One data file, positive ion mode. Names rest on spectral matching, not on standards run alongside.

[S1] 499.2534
[70.066,126] C4H8N+ | [72.081,134] C4H10N+ | [86.097,243] C5H12N+ | [177.055,117] C10H9O3+ | [188.068,160] C9H11NNaO2+ | [211.107,139] C8H16N2NaO3+ | [358.174,330] C17H25N3NaO4+ | [402.202,226] | [455.227,345] C22H32N4NaO5+ (C2H4O lost) | [499.254,999] C24H36N4NaO6+ precursor
Ion C24H36N4NaO6+, likely [M+Na]+ of C24H36N4O6; structure open. (p = 0.94). tR 3.0 min.
Chance of each structure for C24H36N4O6 [M+Na]+: CCC(C)C(N)C(=O)NC(C(=O)NC(Cc1ccccc1)C(=O)N1CCCC1C(=O)O)C(C)O (in silico): 0.10; CCC(C)C(NC(=O)C(N)C(C)O)C(=O)NC(Cc1ccccc1)C(=O)N1CCCC1C(=O)O (in silico): 0.04; other: 0.86

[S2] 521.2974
[70.066,150] C4H8N+ | [72.081,100] C4H10N+ | [86.097,263] C5H12N+ | [100.076,255] C5H10NO+ | [116.071,381] C5H10NO2+ | [118.086,999] C5H12NO2+ | [120.081,220] C8H10N+ | [231.171,724] C11H23N2O3+ | [259.166,324] C12H23N2O4+ | [263.139,248] C14H19N2O3+
Ion C26H41N4O7+, likely [M+H]+ of C26H40N4O7; structure open. Likely class: Carboxylic acids and derivatives. (p = 0.99). tR 3.0 min.

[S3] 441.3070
[70.066,939] C4H8N+ | [72.081,374] C4H10N+ | [86.097,999] C5H12N+ | [116.071,231] C5H10NO2+ | [120.045,227] C7H6NO+ | [120.081,353] C8H10N+ | [169.134,241] C9H17N2O+ | [185.165,278] C10H21N2O+ | [197.129,250] C10H17N2O2+ | [229.155,256] C11H21N2O3+
Ion C22H41N4O5+, likely [M+H]+ of C22H40N4O5; structure open. (p = 0.97). tR 3.0 min.

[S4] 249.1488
[79.055,14] | [91.054,40] C7H7+ | [93.070,13] | [105.070,14] | [131.086,77] C10H11+ | [159.081,33] C11H11O+ (C4H10O2 lost) | [177.091,380] C11H13O2+ (C4H8O lost) | [185.133,12] | [231.138,118] C15H19O2+ (H2O lost) | [249.149,999] C15H21O3+ precursor
Ion formula C15H21O3+; adduct and structure open. (p = 1.00). tR 3.0 min.

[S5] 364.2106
[53.053,38] | [70.065,92] C4H8N+ | [72.081,65] C4H10N+ | [86.097,154] C5H12N+ | [120.081,48] C8H10N+ | [196.793,38] | [251.126,204] C12H20NaO4+ | [286.708,47] | [346.200,420] C18H29NNaO4+ (H2O lost) | [364.210,999] C18H31NNaO5+ precursor
Ion C18H31NNaO5+, likely [M+Na]+ of C18H31NO5; structure open. Likely class: Carboxylic acids and derivatives. (p = 0.95). tR 3.3 min.

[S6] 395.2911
[70.065,209] C4H8N+ | [72.081,946] C4H10N+ | [84.081,179] C5H10N+ | [86.097,283] C5H12N+ | [121.101,153] C9H13+ | [342.244,184] C22H32NO2+ (2 H2O + NH3 lost) | [359.271,290] C22H35N2O2+ (2 H2O lost) | [360.256,172] | [377.280,999] C22H37N2O3+ (H2O lost) | [395.292,507] C22H39N2O4+ precursor
Ion formula C22H39N2O4+; adduct and structure open. (p = 1.00). tR 3.3 min.

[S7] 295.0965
[107.049,22] | [207.081,24] C15H11O+ (C3H4O3 lost) | [221.097,147] C16H13O+ (C2H2O3 lost) | [225.091,88] C15H13O2+ (C3H2O2 lost) | [249.091,256] C17H13O2+ (CH2O2 lost) | [253.086,51] C16H13O3+ (C2H2O lost) | [267.102,569] C17H15O3+ (CO lost) | [268.105,34] | [277.086,89] C18H13O3+ (H2O lost) | [295.097,999] C18H15O4+ precursor
Ion formula C18H15O4+; adduct and structure open. (p = 1.00). tR 3.3 min.

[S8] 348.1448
[221.096,65] C16H13O+ | [225.092,37] | [249.091,124] C17H13O2+ (CH9NO4 lost) | [253.086,25] | [267.102,319] C17H15O3+ (CH7NO3 lost) | [277.086,30] | [285.112,27] | [295.097,999] C18H15O4+ (2 H2O + NH3 lost) | [296.100,98] | [313.107,65] C18H17O5+ (H2O + NH3 lost)
Ion formula C18H22NO6+; adduct and structure open. (p = 0.99). tR 3.3 min.

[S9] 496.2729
[70.066,397] C4H8N+ | [72.081,268] C4H10N+ | [86.097,660] C5H12N+ | [126.022,999] C2H8NO3S+ | [187.146,135] | [196.028,263] C5H10NO5S+ | [208.064,248] C7H14NO4S+ | [335.237,289] C24H31O+ | [353.248,231] C24H33O2+ | [478.262,309] C26H40NO5S+ (H2O lost)
Ion formula C26H42NO6S+; adduct and structure open. Likely class: Steroids and steroid derivatives. (p = 0.98). tR 3.3 min.

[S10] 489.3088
[70.066,106] C4H8N+ | [86.097,999] C5H12N+ | [104.053,75] | [116.071,323] C5H10NO2+ | [120.081,440] C8H10N+ | [199.181,57] C11H23N2O+ | [229.155,204] C11H21N2O3+ | [233.165,592] C14H21N2O+ | [261.160,557] C15H21N2O2+ | [262.163,41]
Ion C26H41N4O5+, likely [M+H]+ of C26H40N4O5; structure open. Likely class: Polypeptides. (p = 0.99). tR 3.4 min.
Chance of each structure for C26H40N4O5 [M+H]+: CCC(C)C(N)C(=O)NC(Cc1ccccc1)C(=O)NC(C(=O)N1CCCC1C(=O)O)C(C)CC (in silico): 0.09; CCC(C)C(N)C(=O)NC(Cc1ccccc1)C(=O)NC(CC(C)C)C(=O)N1CCCC1C(=O)O (in silico): 0.03; CCC(C)C(NC(=O)C(Cc1ccccc1)NC(=O)C(N)CC(C)C)C(=O)N1CCCC1C(=O)O (in silico): 0.03; other: 0.85

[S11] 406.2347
[70.066,123] C4H8N+ | [84.081,67] C5H10N+ | [86.097,627] C5H12N+ | [100.076,150] C5H10NO+ | [112.112,241] C7H14N+ | [126.128,124] C8H16N+ | [127.087,128] C6H11N2O+ | [169.134,621] C9H17N2O+ | [213.160,999] C11H21N2O2+ | [241.156,147] C12H21N2O3+
Ion C21H32N3O5+, likely [M+H]+ of C21H31N3O5; structure open. (p = 0.95). tR 3.5 min.

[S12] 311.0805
[68.050,80] | [92.049,43] C6H6N+ | [108.044,418] C6H6NO+ | [154.062,42] C6H8N3O2+ | [155.069,57] | [156.012,724] C6H6NO2S+ | [156.077,907] C6H10N3O2+ | [218.023,128] C6H8N3O4S+ (C6H7N lost) | [245.104,216] C12H13N4O2+ (H2O2S lost) | [311.081,999] C12H15N4O4S+ precursor
Sulfadimethoxine, C12H14N4O4S, [M+H]+, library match (level 2). SMILES COc1cc(NS(=O)(=O)c2ccc(N)cc2)nc(OC)n1 Alternative with the same formula: Sulfadoxine (COc1ncnc(NS(=O)(=O)c2ccc(N)cc2)c1OC). (Benzene and substituted derivatives). tR 3.5 min.

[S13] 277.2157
[67.055,308] C5H7+ | [79.054,289] C6H7+ | [81.070,438] C6H9+ | [93.070,434] C7H9+ | [95.086,310] C7H11+ | [107.086,386] C8H11+ | [121.101,725] C9H13+ | [135.117,635] C10H15+ | [149.133,224] C11H17+ | [277.216,999] C18H29O2+ precursor
Ion formula C18H29O2+; adduct and structure open. Likely class: Fatty Acyls. (p = 1.00). tR 3.5 min.

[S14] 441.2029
[70.065,16] | [72.081,47] | [86.097,38] | [89.108,20] | [117.033,14] C8H5O+ | [145.029,259] C9H5O2+ | [177.055,999] C10H9O3+ | [178.059,48] | [248.129,41] C14H18NO3+ | [265.155,311] C14H21N2O3+
C24H28N2O6, [M+H]+: Diferuloyl putrescine or an isomer (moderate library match). COc1cc(C=CC(=O)NCCCCNC(=O)C=Cc2ccc(O)c(OC)c2)ccc1O. (Benzenoids > Phenols). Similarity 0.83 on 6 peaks. tR 3.6 min.

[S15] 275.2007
[67.054,78] C5H7+ | [91.054,137] C7H7+ | [95.086,76] C7H11+ | [105.070,366] C8H9+ | [119.086,185] C9H11+ | [131.085,85] C10H11+ | [133.102,312] C10H13+ | [147.117,314] C11H15+ | [150.091,147] | [275.201,999] C18H27O2+ precursor
Ion formula C18H27O2+; adduct and structure open. Likely class: Fatty Acyls. (p = 1.00). tR 3.6 min.

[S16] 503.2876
[70.066,112] C4H8N+ | [86.097,295] C5H12N+ | [112.112,162] C7H14N+ | [116.071,679] C5H10NO2+ | [120.081,560] C8H10N+ | [169.134,337] C9H17N2O+ | [197.129,109] C10H17N2O2+ | [213.160,999] C11H21N2O2+ | [241.155,611] C12H21N2O3+ | [263.140,631] C14H19N2O3+
Ion formula C26H39N4O6+; adduct and structure open. (p = 0.96). tR 3.6 min.

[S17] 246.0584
[159.080,48] C11H11O+ (C2HNOS lost) | [173.084,35] C11H11NO+• | [176.054,58] C10H10NS+ (C3H2O2 lost) | [201.037,34] C12H9OS+ (CH3NO lost) | [204.048,178] C11H10NOS+ (C2H2O lost) | [212.071,277] C13H10NO2+ (H2S lost) | [213.078,65] | [228.048,73] C13H10NOS+ (H2O lost) | [229.033,36] C13H9O2S+ (NH3 lost) | [246.059,999] C13H12NO2S+ precursor
Ion C13H12NO2S+, likely [M+H]+ of C13H11NO2S; structure open. (p = 1.00). tR 3.7 min.

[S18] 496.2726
[86.097,223] C5H12N+ | [104.107,40] | [108.012,37] | [126.022,999] C2H8NO3S+ | [130.065,37] | [159.118,44] C12H15+ | [184.074,265] C9H12O4+• | [335.237,195] C24H31O+ | [353.245,158] | [478.267,47]
Best ion formula, uncertain: C26H42NO6S+. Likely class: Steroids and steroid derivatives. (p = 0.81). tR 3.9 min.

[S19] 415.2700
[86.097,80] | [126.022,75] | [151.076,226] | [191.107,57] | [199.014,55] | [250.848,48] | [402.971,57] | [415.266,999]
Not annotated. tR 3.9 min.

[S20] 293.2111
[81.070,352] C6H9+ | [93.070,235] C7H9+ | [95.049,398] C6H7O+ | [95.086,210] C7H11+ | [107.086,219] C8H11+ | [137.060,200] C8H9O2+ | [151.112,999] C10H15O+ | [163.112,211] C11H15O+ | [275.201,273] C18H27O2+ (H2O lost) | [293.211,651] C18H29O3+ precursor
Ion formula C18H29O3+; adduct and structure open. (p = 1.00). tR 3.9 min.

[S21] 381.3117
[59.050,265] C3H7O+ | [72.081,999] C4H10N+ | [89.108,523] C4H13N2+ | [95.086,88] C7H11+ | [131.070,189] C6H11O3+ | [229.196,110] | [292.228,96] C18H30NO2+ (C4H11NO lost) | [346.273,148] | [363.301,366] C22H39N2O2+ (H2O lost) | [381.313,153] C22H41N2O3+ precursor
Ion C22H41N2O3+, likely [M+H]+ of C22H40N2O3; structure open. (p = 0.80). tR 4.0 min.
Chance of each structure for C22H40N2O3 [M+H]+: CCCCCC(O)C=CC1CCC(=O)C1CCCCC(=O)NCCCCN (in silico): 0.11; other: 0.89

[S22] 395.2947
[95.086,178] C7H11+ | [129.070,404] C10H9+ | [143.086,218] C11H11+ | [155.086,177] C12H11+ | [209.133,314] C16H17+ | [211.149,824] C16H19+ | [253.195,284] C19H25+ | [377.231,299] | [377.284,202] C27H37O+ (H2O lost) | [395.296,999] C27H39O2+ precursor
Formula only (level 4): ion C27H39O2+; adduct uncertain. tR 4.1 min.

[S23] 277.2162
[67.055,244] C5H7+ | [79.055,278] C6H7+ | [81.070,357] C6H9+ | [93.070,583] C7H9+ | [95.086,286] C7H11+ | [107.086,390] C8H11+ | [121.101,511] C9H13+ | [135.117,439] C10H15+ | [149.133,239] C11H17+ | [277.217,999] C18H29O2+ precursor
Ion formula C18H29O2+; adduct and structure open. (p = 1.00). tR 4.1 min.

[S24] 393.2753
[70.066,999] C4H8N+ | [87.092,371] C4H11N2+ | [88.076,134] C4H10NO+ | [93.070,87] C7H9+ | [121.101,91] C9H13+ | [271.169,87] | [328.229,132] C21H30NO2+ (CH7NO2 lost) | [357.255,249] C22H33N2O2+ (2 H2O lost) | [375.264,389] C22H35N2O3+ (H2O lost) | [393.276,170] C22H37N2O4+ precursor
Ion C22H37N2O4+, likely [M+H]+ of C22H36N2O4; structure open. (p = 0.85). tR 4.1 min.

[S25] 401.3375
[72.081,817] C4H10N+ | [73.065,121] C4H9O+ | [95.086,134] C7H11+ | [109.101,70] C8H13+ | [348.290,127] C22H38NO2+ (2 H2O + NH3 lost) | [365.318,162] C22H41N2O2+ (2 H2O lost) | [366.300,355] C22H40NO3+ (H2O + NH3 lost) | [383.330,243] | [384.312,133] C22H42NO4+ (NH3 lost) | [401.339,999] C22H45N2O4+ precursor
Ion C22H45N2O4+, likely [M+H]+ of C22H44N2O4; structure open. (p = 0.96). tR 4.1 min.

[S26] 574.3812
[59.050,754] C3H7O+ | [72.081,33] | [86.097,118] | [89.060,50] C4H9O2+ | [103.075,139] C5H11O2+ | [117.092,48] C6H13O2+ | [120.081,41] | [129.103,48] | [131.071,999] C6H11O3+ | [447.345,39]
Ion C26H56NO12+, likely [M+NH4]+ of C26H52O12; structure open. (p = 0.90). tR 4.1 min.
Chance of each structure: COCCOCCOCCOCCOCCOCCOCCOCCOCCOCCC(=O)OC(C)(C)C as [M+NH4]+: 0.11; COCCOCCOCCOCCOCCOCCNCCOCCOCCOCCOCCOCCOC as [M+H]+: 0.05; CCCCOCCOCCOCCOCCOCCOCCOCCOCCOCCOCCC(=O)OC as [M+NH4]+: 0.05; other: 0.79

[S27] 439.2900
[57.034,20] | [59.050,999] C3H7O+ | [85.029,94] C4H5O2+ | [103.076,140] C5H11O2+ | [117.091,94] C6H13O2+ | [123.045,61] C7H7O2+ | [131.071,769] C6H11O3+ | [175.133,28] | [267.149,14] | [357.201,18]
Ion C21H43O9+, likely [M+H]+ of C21H42O9; structure open. Likely class: Organooxygen compounds. (p = 0.97). tR 4.2 min.
Chance of each structure for C21H42O9 [M+H]+: CC(O)COC(C)COC(C)COC(C)COC(C)COC(C)COC(C)C(=O)O (in silico): 0.17; CC(O)COC(C)COC(C)COC(C)COC(C)COC(C)COCCC(=O)O: 0.08; other: 0.75

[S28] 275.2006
[81.070,141] C6H9+ | [91.054,257] C7H7+ | [93.070,152] C7H9+ | [95.086,123] C7H11+ | [105.070,189] C8H9+ | [119.086,201] C9H11+ | [133.102,310] C10H13+ | [147.117,224] C11H15+ | [257.190,113] C18H25O+ (H2O lost) | [275.201,999] C18H27O2+ precursor
Ion formula C18H27O2+; adduct and structure open. Likely class: Fatty Acyls. (p = 1.00). tR 4.2 min.

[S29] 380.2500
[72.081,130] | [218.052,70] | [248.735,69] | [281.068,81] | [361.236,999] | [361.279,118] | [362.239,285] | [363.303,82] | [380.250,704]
Unknown. tR 4.2 min.

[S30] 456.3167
[57.034,15] | [59.050,765] C3H7O+ | [85.065,20] | [103.076,146] C5H11O2+ | [117.091,66] C6H13O2+ | [131.071,999] C6H11O3+ | [132.074,26] | [175.133,22] | [189.113,37] | [447.347,26]
Ion C21H46NO9+, likely [M+NH4]+ of C21H42O9; structure open. Likely class: Organooxygen compounds. (p = 0.99). tR 4.3 min.
Chance of each structure for C21H42O9 [M+NH4]+: CC(O)COC(C)COC(C)COC(C)COC(C)COC(C)COC(C)C(=O)O (in silico): 0.15; CC(O)COC(C)COC(C)COC(C)COC(C)COC(C)COCCC(=O)O: 0.05; other: 0.80

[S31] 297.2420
[67.055,453] C5H7+ | [69.070,312] C5H9+ | [81.070,880] C6H9+ | [95.086,920] C7H11+ | [109.101,526] C8H13+ | [121.101,325] C9H13+ | [123.117,332] C9H15+ | [135.117,316] C10H15+ | [261.221,373] C18H29O+ (2 H2O lost) | [279.232,999] C18H31O2+ (H2O lost)
Ion formula C18H33O3+; adduct and structure open. (p = 1.00). tR 4.3 min.

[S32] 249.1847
[67.055,193] C5H7+ | [79.055,264] C6H7+ | [81.070,194] C6H9+ | [93.070,490] C7H9+ | [95.086,190] C7H11+ | [107.086,284] C8H11+ | [121.101,909] C9H13+ | [135.117,311] C10H15+ | [137.096,158] C9H13O+ | [249.185,999] C16H25O2+ precursor
Ion formula C16H25O2+; adduct and structure open. (p = 1.00). tR 4.4 min.

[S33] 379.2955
[67.055,109] C5H7+ | [72.081,623] C4H10N+ | [81.070,107] C6H9+ | [95.086,126] C7H11+ | [109.101,98] C8H13+ | [245.192,63] | [344.259,175] C22H34NO2+ (H2O + NH3 lost) | [361.285,234] C22H37N2O2+ (H2O lost) | [362.269,166] C22H36NO3+ (NH3 lost) | [379.296,999] C22H39N2O3+ precursor
Ion C22H39N2O3+, likely [M+H]+ of C22H38N2O3; structure open. (p = 0.83). tR 4.4 min.

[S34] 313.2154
[119.086,905] C9H11+ | [133.101,810] C10H13+ | [145.101,403] C11H13+ | [157.102,549] C12H13+ | [159.117,446] C12H15+ | [171.117,963] C13H15+ | [173.133,281] C13H17+ | [185.133,309] C14H17+ | [199.149,288] C15H19+ | [313.216,999] C21H29O2+ precursor
Best ion formula, uncertain: C21H29O2+. (p = 0.81). tR 4.4 min.

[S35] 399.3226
[58.066,137] C3H8N+ | [70.066,999] C4H8N+ | [81.070,321] C6H9+ | [95.086,259] C7H11+ | [316.265,168] C21H34NO+ (CH9NO3 lost) | [317.209,199] | [334.274,136] C21H36NO2+ (CH7NO2 lost) | [363.302,781] C22H39N2O2+ (2 H2O lost) | [381.314,399] | [399.325,240] C22H43N2O4+ precursor
Ion C22H43N2O4+, likely [M+H]+ of C22H42N2O4; structure open. (p = 0.92). tR 4.5 min.

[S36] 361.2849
[67.055,238] C5H7+ | [72.081,926] C4H10N+ | [81.070,293] C6H9+ | [147.081,242] C10H11O+ | [175.076,220] C11H11O2+ | [245.190,234] C17H25O+ | [273.185,216] C18H25O2+ (C4H12N2 lost) | [290.212,160] C18H28NO2+ (C4H9N lost) | [344.259,766] C22H34NO2+ (NH3 lost) | [361.286,999] C22H37N2O2+ precursor
Ion formula C22H37N2O2+; adduct and structure open. (p = 0.99). tR 4.5 min.

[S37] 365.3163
[67.055,95] C5H7+ | [70.066,256] C4H8N+ | [72.081,803] C4H10N+ | [81.070,118] C6H9+ | [93.070,69] C7H9+ | [95.086,151] C7H11+ | [121.101,66] C9H13+ | [348.290,785] C22H38NO2+ (NH3 lost) | [349.292,76] | [365.316,999] C22H41N2O2+ precursor
Ion formula C22H41N2O2+; adduct and structure open. (p = 0.99). tR 4.5 min.

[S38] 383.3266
[67.055,72] C5H7+ | [70.066,201] C4H8N+ | [72.081,740] C4H10N+ | [81.070,103] C6H9+ | [93.070,59] C7H9+ | [95.086,127] C7H11+ | [348.290,710] C22H38NO2+ (H2O + NH3 lost) | [349.294,66] | [365.317,999] C22H41N2O2+ (H2O lost) | [366.322,91]
Ion C22H43N2O3+, likely [M+H]+ of C22H42N2O3; structure open. (p = 0.97). tR 4.5 min.

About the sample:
Sample origin: Mus musculus
MS platform: Q Exactive
Preparation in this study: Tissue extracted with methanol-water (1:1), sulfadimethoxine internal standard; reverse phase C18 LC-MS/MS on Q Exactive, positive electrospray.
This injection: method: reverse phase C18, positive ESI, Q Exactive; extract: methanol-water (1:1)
Study: ABX 3D Mouse Plates 1-16
